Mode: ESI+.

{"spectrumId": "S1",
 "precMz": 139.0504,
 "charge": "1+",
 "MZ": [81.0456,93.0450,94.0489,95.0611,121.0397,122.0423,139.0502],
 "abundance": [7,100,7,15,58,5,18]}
Level 2: Urocanic acid | C6H6N2O2 | [M+H]+ | c1[nH]cnc1C=CC(=O)O. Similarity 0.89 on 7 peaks. Retention 0.3 min.
Peaks: m/z 139.0502 C6H7N2O2+ precursor | m/z 121.0397 C6H5N2O+ | m/z 95.0611 C5H7N2+ | m/z 93.0450 C5H5N2+

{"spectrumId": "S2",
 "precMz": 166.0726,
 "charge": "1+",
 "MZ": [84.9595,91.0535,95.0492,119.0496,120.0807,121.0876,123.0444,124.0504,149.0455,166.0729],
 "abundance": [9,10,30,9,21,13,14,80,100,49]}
Likely formula C6H7N5O ([M+H]+, ion C6H8N5O+). Retention 0.4 min.
Peaks: m/z 166.0729 C6H8N5O+ precursor | m/z 149.0455 C6H5N4O+ | m/z 124.0504 C5H6N3O+
Possible structures for C6H7N5O [M+H]+ (probability): 7-MeG, Cn1cnc2nc(N)nc(O)c21 34% | 1-Methylguanine, Cn1c(N)nc2nc[nH]c2c1=O 5% | something else 61%

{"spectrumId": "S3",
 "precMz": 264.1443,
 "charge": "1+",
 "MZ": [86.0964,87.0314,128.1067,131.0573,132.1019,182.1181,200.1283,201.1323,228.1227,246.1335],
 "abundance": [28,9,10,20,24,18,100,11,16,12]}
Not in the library, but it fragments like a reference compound (CC(C)(C)C(N)C(=O)OCC(=O)C(O)C(O)C(O)CO) offset by -30.0106 = -CH2O. That gives C11H21NO6 ([M+H]+). The scaffold is a hypothesis. Retention 0.4 min.
Peaks: m/z 246.1335 C11H20NO5+ | m/z 228.1227 C11H18NO4+ | m/z 200.1283 C10H18NO3+ | m/z 182.1181 C10H16NO2+ | m/z 132.1019 C6H14NO2+ | m/z 128.1067 C7H14NO+ | m/z 86.0964 C5H12N+

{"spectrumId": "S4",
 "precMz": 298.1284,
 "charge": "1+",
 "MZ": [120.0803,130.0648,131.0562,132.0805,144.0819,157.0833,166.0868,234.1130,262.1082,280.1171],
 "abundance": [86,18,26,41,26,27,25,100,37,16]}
Likely formula C14H19NO6 ([M+H]+, ion C14H20NO6+). Retention 0.6 min.
Peaks: m/z 280.1171 C14H18NO5+ | m/z 262.1082 C14H16NO4+ | m/z 234.1130 C13H16NO3+ | m/z 166.0868 C9H12NO2+ | m/z 144.0819 C10H10N+ | m/z 132.0805 C9H10N+ | m/z 130.0648 C9H8N+ | m/z 120.0803 C8H10N+
Possible structures for C14H19NO6 [M+H]+ (probability): O=C(O)C(Cc1ccccc1)NCC1(O)OCC(O)C1O 28% | O=CC(NC(Cc1ccccc1)C(=O)O)C(O)C(O)CO (in silico) 5% | O=C(O)C(Cc1ccccc1)N=CC(O)C(O)C(O)CO (in silico) 3% | something else 64%

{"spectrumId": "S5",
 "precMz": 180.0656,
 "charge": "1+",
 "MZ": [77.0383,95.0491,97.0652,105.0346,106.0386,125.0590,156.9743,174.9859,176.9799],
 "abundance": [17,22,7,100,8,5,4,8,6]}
The ion is C9H10NO3+. Likely class: Benzene and substituted derivatives. Retention 1.5 min.
Peaks: m/z 125.0590 C7H9O2+ | m/z 105.0346 C7H5O+ | m/z 97.0652 C6H9O+ | m/z 95.0491 C6H7O+ | m/z 77.0383 C6H5+

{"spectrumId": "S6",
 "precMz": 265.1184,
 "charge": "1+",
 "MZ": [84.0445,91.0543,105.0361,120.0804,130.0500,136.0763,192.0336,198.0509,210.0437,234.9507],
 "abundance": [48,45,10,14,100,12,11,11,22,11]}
Formula C13H16N2O4, ion [M+H]+. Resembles Phenylacetylglutamine (NC(=O)CCC(NC(=O)Cc1ccccc1)C(=O)O) but not peak for peak; possibly an isomer. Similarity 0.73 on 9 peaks. Retention 1.6 min.
Peaks: m/z 136.0763 C8H10NO+ | m/z 130.0500 C5H8NO3+ | m/z 91.0543 C7H7+ | m/z 84.0445 C4H6NO+

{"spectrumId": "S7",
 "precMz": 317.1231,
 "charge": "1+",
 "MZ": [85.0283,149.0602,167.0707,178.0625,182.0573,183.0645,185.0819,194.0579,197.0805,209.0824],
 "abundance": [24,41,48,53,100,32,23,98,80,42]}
Likely formula C14H20O8 ([M+H]+, ion C14H21O8+). Retention 2.5 min.
Peaks: m/z 209.0824 C11H13O4+ | m/z 197.0805 C10H13O4+ | m/z 185.0819 C9H13O4+ | m/z 183.0645 C9H11O4+ | m/z 167.0707 C9H11O3+ | m/z 149.0602 C9H9O2+ | m/z 85.0283 C4H5O2+

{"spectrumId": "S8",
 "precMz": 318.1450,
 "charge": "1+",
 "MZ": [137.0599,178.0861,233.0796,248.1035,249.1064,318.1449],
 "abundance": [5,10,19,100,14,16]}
Likely formula C16H19N3O4 ([M+H]+, ion C16H20N3O4+). Retention 2.8 min.
Peaks: m/z 318.1449 C16H20N3O4+ precursor | m/z 248.1035 C12H14N3O3+ | m/z 233.0796 C13H13O4+ | m/z 178.0861 C10H12NO2+ | m/z 137.0599 C8H9O2+

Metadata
Organism or sample type: Homo sapiens
MS platform: impact
Extract: methanol-water (1:1)
Material: feces
Clinical group: healthy
Method: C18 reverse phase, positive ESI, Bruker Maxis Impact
Project: SEED Grants - - Fecal
Keywords: GNPS, SEED Grants, Metabolomics, Fecal
